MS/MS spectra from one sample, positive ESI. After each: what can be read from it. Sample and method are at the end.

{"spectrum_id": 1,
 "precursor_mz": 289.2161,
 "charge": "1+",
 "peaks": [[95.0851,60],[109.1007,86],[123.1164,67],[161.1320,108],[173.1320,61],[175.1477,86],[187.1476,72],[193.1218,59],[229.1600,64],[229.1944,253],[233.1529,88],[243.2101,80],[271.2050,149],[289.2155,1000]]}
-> The ion is C19H29O2+. Elutes at 9.3 min.
Peaks: 95.0851 C7H11+; 109.1007 C8H13+; 123.1164 C9H15+; 161.1320 C12H17+; 173.1320 C13H17+; 175.1477 C13H19+; 187.1476 C14H19+; 193.1218 C12H17O2+ (loss of C7H12); 229.1944 C17H25+ (loss of C2H4O2); 233.1529 C15H21O2+ (loss of C4H8); 243.2101 C18H27+ (loss of CH2O2); 271.2050 C19H27O+ (loss of H2O); 289.2155 C19H29O2+ precursor

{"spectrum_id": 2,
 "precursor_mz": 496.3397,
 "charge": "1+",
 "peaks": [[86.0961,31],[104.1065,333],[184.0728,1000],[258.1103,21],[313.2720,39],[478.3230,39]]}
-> Fragments are those of a lysophosphatidylcholine. Mass fits LPC 16:0, C24H50NO7P, as [M+H]+. Elutes at 9.3 min.
Peaks: 104.1065 C5H14NO+; 184.0728 C5H15NO4P+

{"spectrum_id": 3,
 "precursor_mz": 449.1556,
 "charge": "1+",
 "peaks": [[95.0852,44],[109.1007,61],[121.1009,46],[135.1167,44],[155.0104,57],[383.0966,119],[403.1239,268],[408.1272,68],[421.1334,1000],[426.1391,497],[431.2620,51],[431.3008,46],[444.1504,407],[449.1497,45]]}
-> No annotation. Elutes at 9.4 min.

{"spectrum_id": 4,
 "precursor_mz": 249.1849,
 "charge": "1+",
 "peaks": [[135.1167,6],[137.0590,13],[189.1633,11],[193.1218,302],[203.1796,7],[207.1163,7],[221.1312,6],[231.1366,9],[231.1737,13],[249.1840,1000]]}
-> The ion is C16H25O2+. Elutes at 9.4 min.
Peaks: 137.0590 C8H9O2+; 193.1218 C12H17O2+ (loss of C4H8); 231.1737 C16H23O+ (loss of H2O); 249.1840 C16H25O2+ precursor

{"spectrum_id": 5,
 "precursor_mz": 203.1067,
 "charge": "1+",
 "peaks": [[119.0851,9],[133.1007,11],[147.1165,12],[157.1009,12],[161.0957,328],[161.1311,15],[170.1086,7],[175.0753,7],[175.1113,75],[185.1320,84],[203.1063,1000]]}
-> The ion is C13H15O2+. Elutes at 9.4 min.
Peaks: 161.0957 C11H13O+ (loss of C2H2O); 175.1113 C12H15O+ (loss of CO); 203.1063 C13H15O2+ precursor

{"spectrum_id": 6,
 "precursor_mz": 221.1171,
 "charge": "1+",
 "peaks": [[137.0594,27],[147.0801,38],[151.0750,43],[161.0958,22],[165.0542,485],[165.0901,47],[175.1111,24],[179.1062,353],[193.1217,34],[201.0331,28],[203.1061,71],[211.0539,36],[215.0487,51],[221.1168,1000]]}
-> The ion is C13H17O3+. Elutes at 9.5 min.
Peaks: 137.0594 C8H9O2+ (loss of C5H8O); 147.0801 C10H11O+ (loss of C3H6O2); 151.0750 C9H11O2+ (loss of C4H6O); 161.0958 C11H13O+ (loss of C2H4O2); 165.0542 C9H9O3+ (loss of C4H8); 165.0901 C10H13O2+ (loss of C3H4O); 175.1111 C12H15O+ (loss of CH2O2); 179.1062 C11H15O2+ (loss of C2H2O); 193.1217 C12H17O2+ (loss of CO); 203.1061 C13H15O2+ (loss of H2O); 221.1168 C13H17O3+ precursor

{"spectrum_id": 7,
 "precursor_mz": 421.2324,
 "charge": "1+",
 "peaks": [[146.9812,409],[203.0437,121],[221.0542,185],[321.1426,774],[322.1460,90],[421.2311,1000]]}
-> C18H39NaO7P+; most likely C18H39O7P as [M+Na]+. No structure assigned. Elutes at 9.6 min.
Structure candidates for C18H39O7P [M+Na]+, most likely first: 0.17 Tri(butoxyethyl)phosphate, CCCCOCCOP(=O)(OCCOCCCC)OCCOCCCC; 0.83 not listed
Peaks: 146.9812 C2H5NaO4P+; 203.0437 C6H13NaO4P+; 221.0542 C6H15NaO5P+; 321.1426 C12H27NaO6P+; 421.2311 C18H39NaO7P+ precursor

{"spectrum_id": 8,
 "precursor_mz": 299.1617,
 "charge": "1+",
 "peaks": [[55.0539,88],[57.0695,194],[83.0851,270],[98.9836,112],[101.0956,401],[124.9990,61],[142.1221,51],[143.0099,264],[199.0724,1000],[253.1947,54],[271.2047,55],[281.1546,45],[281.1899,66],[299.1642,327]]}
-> Formula C12H27O6P, ion [M+H]+. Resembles Bis(2-butoxyethyl) hydrogen phosphate (CCCCOCCOP(=O)(O)OCCOCCCC) but not peak for peak; possibly an isomer. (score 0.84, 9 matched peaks). Elutes at 9.6 min.
Peaks: 55.0539 C4H7+; 57.0695 C4H9+; 83.0851 C6H11+; 98.9836 H4O4P+; 101.0956 C6H13O+; 143.0099 C2H8O5P+; 199.0724 C6H16O5P+

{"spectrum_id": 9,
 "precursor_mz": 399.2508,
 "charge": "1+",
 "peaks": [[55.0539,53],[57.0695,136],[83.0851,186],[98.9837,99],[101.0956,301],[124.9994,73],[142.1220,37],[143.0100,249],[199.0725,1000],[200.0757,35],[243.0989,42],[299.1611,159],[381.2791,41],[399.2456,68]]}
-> Putatively Tri(butoxyethyl)phosphate (C18H39O7P, [M+H]+): CCCCOCCOP(=O)(OCCOCCCC)OCCOCCCC. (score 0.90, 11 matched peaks). Elutes at 9.6 min.
Peaks: 57.0695 C4H9+; 83.0851 C6H11+; 98.9837 H4O4P+; 101.0956 C6H13O+; 124.9994 C2H6O4P+; 143.0100 C2H8O5P+; 199.0725 C6H16O5P+; 243.0989 C8H20O6P+; 299.1611 C12H28O6P+; 399.2456 C18H40O7P+ precursor

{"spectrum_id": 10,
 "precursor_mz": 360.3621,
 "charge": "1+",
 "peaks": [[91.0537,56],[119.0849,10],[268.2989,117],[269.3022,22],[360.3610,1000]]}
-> Cetalkonium, CCCCCCCCCCCCCCCC[N+](C)(C)Cc1ccccc1 or a close isomer (C25H46N, [M]+). Elutes at 9.7 min.
Structure candidates for C25H46N [M]+, most likely first: 0.97 Cetalkonium, CCCCCCCCCCCCCCCC[N+](C)(C)Cc1ccccc1; 0.03 not listed
Peaks: 91.0537 C7H7+; 119.0849 C9H11+; 268.2989 C18H38N+ (loss of C7H8); 360.3610 C25H46N+ precursor

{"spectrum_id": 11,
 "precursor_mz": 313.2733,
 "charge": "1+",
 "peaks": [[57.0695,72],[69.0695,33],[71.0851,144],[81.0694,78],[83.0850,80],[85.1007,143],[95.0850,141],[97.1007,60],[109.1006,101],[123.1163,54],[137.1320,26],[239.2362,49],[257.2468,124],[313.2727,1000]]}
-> The ion is C19H37O3+. Elutes at 9.7 min.
Peaks: 57.0695 C4H9+; 69.0695 C5H9+; 71.0851 C5H11+; 81.0694 C6H9+; 83.0850 C6H11+; 85.1007 C6H13+; 95.0850 C7H11+; 97.1007 C7H13+; 109.1006 C8H13+; 123.1163 C9H15+; 137.1320 C10H17+; 239.2362 C16H31O+ (loss of C3H6O2); 257.2468 C16H33O2+ (loss of C3H4O); 313.2727 C19H37O3+ precursor

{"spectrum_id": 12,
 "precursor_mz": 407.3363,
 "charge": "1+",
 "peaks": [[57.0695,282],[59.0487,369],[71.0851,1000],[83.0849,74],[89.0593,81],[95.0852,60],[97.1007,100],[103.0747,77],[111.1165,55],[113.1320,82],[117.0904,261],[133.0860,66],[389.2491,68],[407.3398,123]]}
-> C22H47O6+; most likely C22H46O6 as [M+H]+. No structure assigned. Elutes at 10.1 min.
Peaks: 57.0695 C4H9+; 59.0487 C3H7O+; 71.0851 C5H11+; 83.0849 C6H11+; 95.0852 C7H11+; 97.1007 C7H13+; 103.0747 C5H11O2+; 111.1165 C8H15+; 113.1320 C8H17+; 117.0904 C6H13O2+; 407.3398 C22H47O6+ precursor

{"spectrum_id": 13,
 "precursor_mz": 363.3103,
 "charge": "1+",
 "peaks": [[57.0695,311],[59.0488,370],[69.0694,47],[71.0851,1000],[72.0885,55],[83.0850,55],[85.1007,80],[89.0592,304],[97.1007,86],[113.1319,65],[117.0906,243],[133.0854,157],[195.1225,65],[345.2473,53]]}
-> C20H43O5+; most likely C20H42O5 as [M+H]+. No structure assigned. Elutes at 10.1 min.
Structure candidates for C20H42O5 [M+H]+, most likely first: 0.17 CCCCC(CC)COCC(C)OCC(C)OCC(C)OCC(C)O; 0.14 CCCCCCCCOCC(C)OCC(C)OCC(C)OCC(C)O; 0.07 3,6,9,12-Tetraoxatetracosan-1-ol, CCCCCCCCCCCCOCCOCCOCCOCCO; 0.04 2-[2-[2-(2-octoxypropoxy)propoxy]propoxy]propan-1-ol, CCCCCCCCOC(C)COC(C)COC(C)COC(C)CO; 0.03 CCCCC(CC)COC(C)COC(C)COC(C)COC(C)CO; 0.55 not listed
Peaks: 57.0695 C4H9+; 59.0488 C3H7O+; 69.0694 C5H9+; 71.0851 C5H11+; 83.0850 C6H11+; 85.1007 C6H13+; 97.1007 C7H13+; 113.1319 C8H17+; 117.0906 C6H13O2+; 195.1225 C8H19O5+

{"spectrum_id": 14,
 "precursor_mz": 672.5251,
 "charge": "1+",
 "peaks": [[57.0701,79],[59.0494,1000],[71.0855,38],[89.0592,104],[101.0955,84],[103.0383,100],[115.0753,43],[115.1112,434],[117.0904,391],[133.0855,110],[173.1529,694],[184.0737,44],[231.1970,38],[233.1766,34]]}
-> C34H74NO11+; most likely C34H70O11 as [M+NH4]+. No structure assigned. Class: Organooxygen compounds. Elutes at 10.3 min.
Structure candidates for C34H70O11 [M+NH4]+, most likely first: 0.20 CCCCOC(C)COC(C)COC(C)COC(C)COC(C)COC(C)COC(C)COC(C)COC(C)COC(C)CO; 0.18 CCCCOCC(C)OCC(C)OCC(C)OCC(C)OCC(C)OCC(C)OCC(C)OCC(C)OCC(C)OCC(C)O (in silico); 0.62 not listed
Peaks: 57.0701 C4H9+; 59.0494 C3H7O+; 89.0592 C4H9O2+; 101.0955 C6H13O+; 103.0383 C4H7O3+; 115.0753 C6H11O2+; 115.1112 C7H15O+; 117.0904 C6H13O2+; 133.0855 C6H13O3+; 173.1529 C10H21O2+

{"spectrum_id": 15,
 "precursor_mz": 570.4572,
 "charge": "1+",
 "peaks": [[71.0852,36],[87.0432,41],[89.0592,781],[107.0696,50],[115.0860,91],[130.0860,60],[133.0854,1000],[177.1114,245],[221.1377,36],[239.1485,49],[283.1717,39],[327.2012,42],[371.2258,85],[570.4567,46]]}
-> C29H64NO9+; most likely C29H60O9 as [M+NH4]+. No structure assigned. Elutes at 10.3 min.
Structure candidates for C29H60O9 [M+NH4]+, most likely first: 0.26 CCCCCCCCCCCC(C)OCCOCCOCCOCCOCCOCCOCCOCCO; 0.14 CCCCCCCCCCCCCOCCOCCOCCOCCOCCOCCOCCOCCO; 0.04 CCCCCCCCCCC(CC)OCCOCCOCCOCCOCCOCCOCCOCCO (in silico); 0.03 CCCCCCC(CCCCCC)OCCOCCOCCOCCOCCOCCOCCOCCO (in silico); 0.53 not listed
Peaks: 87.0432 C4H7O2+; 89.0592 C4H9O2+; 107.0696 C4H11O3+; 133.0854 C6H13O3+; 177.1114 C8H17O4+; 239.1485 C10H23O6+; 371.2258 C16H35O9+; 570.4567 C29H64NO9+ precursor

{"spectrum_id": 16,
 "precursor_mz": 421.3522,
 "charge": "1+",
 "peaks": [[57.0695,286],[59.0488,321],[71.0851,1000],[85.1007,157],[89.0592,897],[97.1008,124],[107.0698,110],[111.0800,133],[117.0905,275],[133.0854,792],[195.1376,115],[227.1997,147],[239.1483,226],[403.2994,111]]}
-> C23H49O6+; most likely C23H48O6 as [M+H]+. No structure assigned. Class: Organooxygen compounds. Elutes at 10.4 min.
Structure candidates for C23H48O6 [M+H]+, most likely first: 0.30 2-[2-[2-[2-(2-tridecoxyethoxy)ethoxy]ethoxy]ethoxy]ethanol, CCCCCCCCCCCCCOCCOCCOCCOCCOCCO; 0.70 not listed
Peaks: 57.0695 C4H9+; 59.0488 C3H7O+; 71.0851 C5H11+; 85.1007 C6H13+; 97.1008 C7H13+; 107.0698 C4H11O3+; 111.0800 C7H11O+; 117.0905 C6H13O2+; 195.1376 C12H19O2+; 227.1997 C14H27O2+; 239.1483 C10H23O6+

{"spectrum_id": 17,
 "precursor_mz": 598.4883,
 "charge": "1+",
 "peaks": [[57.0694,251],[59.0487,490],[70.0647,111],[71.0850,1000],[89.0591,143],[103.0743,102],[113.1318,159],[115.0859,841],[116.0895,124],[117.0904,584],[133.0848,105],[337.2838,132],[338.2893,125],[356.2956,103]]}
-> C31H68NO9+; most likely C31H64O9 as [M+NH4]+. No structure assigned. Class: Organooxygen compounds. Elutes at 10.7 min.
Structure candidates for C31H64O9 [M+NH4]+, most likely first: 0.06 CCCCCCCCCCCCOCC(C)OCC(C)OCC(C)OCCOCCOCCOCCOCCO; 0.04 CCCCCCCCCCCOCC(C)OCC(C)OCC(C)OCC(C)OCCOCCOCCOCCO (in silico); 0.04 CCCCCCCCCCOCC(C)OCC(C)OCC(C)OCC(C)OCC(C)OCCOCCOCCO (in silico); 0.86 not listed
Peaks: 57.0694 C4H9+; 59.0487 C3H7O+; 71.0850 C5H11+; 103.0743 C5H11O2+; 113.1318 C8H17+; 117.0904 C6H13O2+

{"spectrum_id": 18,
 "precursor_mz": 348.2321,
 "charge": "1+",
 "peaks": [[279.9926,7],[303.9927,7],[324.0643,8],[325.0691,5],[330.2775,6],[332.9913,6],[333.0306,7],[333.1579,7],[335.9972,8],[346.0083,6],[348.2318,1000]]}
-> Unassigned. Elutes at 10.8 min.

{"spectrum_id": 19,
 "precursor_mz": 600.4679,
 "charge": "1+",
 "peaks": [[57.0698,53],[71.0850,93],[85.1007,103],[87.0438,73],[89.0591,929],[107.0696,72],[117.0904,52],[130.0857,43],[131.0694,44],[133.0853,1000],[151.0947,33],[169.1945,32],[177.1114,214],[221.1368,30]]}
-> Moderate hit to Polidocanol, CCCCCCCCCCCCOCCOCCOCCOCCOCCOCCOCCOCCOCCO; C30H62O10 as [M+NH4]+. The formula is firmer than the structure. The spectrum does not place double bonds or branches. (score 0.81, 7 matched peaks). Elutes at 10.9 min.
Peaks: 57.0698 C4H9+; 71.0850 C5H11+; 85.1007 C6H13+; 89.0591 C4H9O2+; 117.0904 C6H13O2+; 133.0853 C6H13O3+; 177.1114 C8H17O4+

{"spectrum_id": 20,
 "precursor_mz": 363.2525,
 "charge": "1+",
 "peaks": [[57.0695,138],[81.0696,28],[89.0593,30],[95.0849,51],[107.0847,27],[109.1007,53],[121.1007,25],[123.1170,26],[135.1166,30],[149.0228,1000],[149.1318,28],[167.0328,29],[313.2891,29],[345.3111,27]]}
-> C22H35O4+; most likely C22H34O4 as [M+H]+. No structure assigned. Elutes at 10.9 min.
Structure candidates for C22H34O4 [M+H]+, most likely first: 0.20 Diisoheptyl phthalate, CC(C)CCCCOC(=O)c1ccccc1C(=O)OCCCCC(C)C; 0.20 Diheptyl phthalate, CCCCCCCOC(=O)c1ccccc1C(=O)OCCCCCCC; 0.05 bis(2,4-dimethylpentan-3-yl) benzene-1,2-dicarboxylate, CC(C)C(OC(=O)c1ccccc1C(=O)OC(C(C)C)C(C)C)C(C)C; 0.55 not listed
Peaks: 57.0695 C4H9+; 95.0849 C7H11+; 109.1007 C8H13+; 149.0228 C8H5O3+

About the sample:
Source given for the study: environmental samples
Mass spectrometer: LTQ Orbitrap Elite
Sample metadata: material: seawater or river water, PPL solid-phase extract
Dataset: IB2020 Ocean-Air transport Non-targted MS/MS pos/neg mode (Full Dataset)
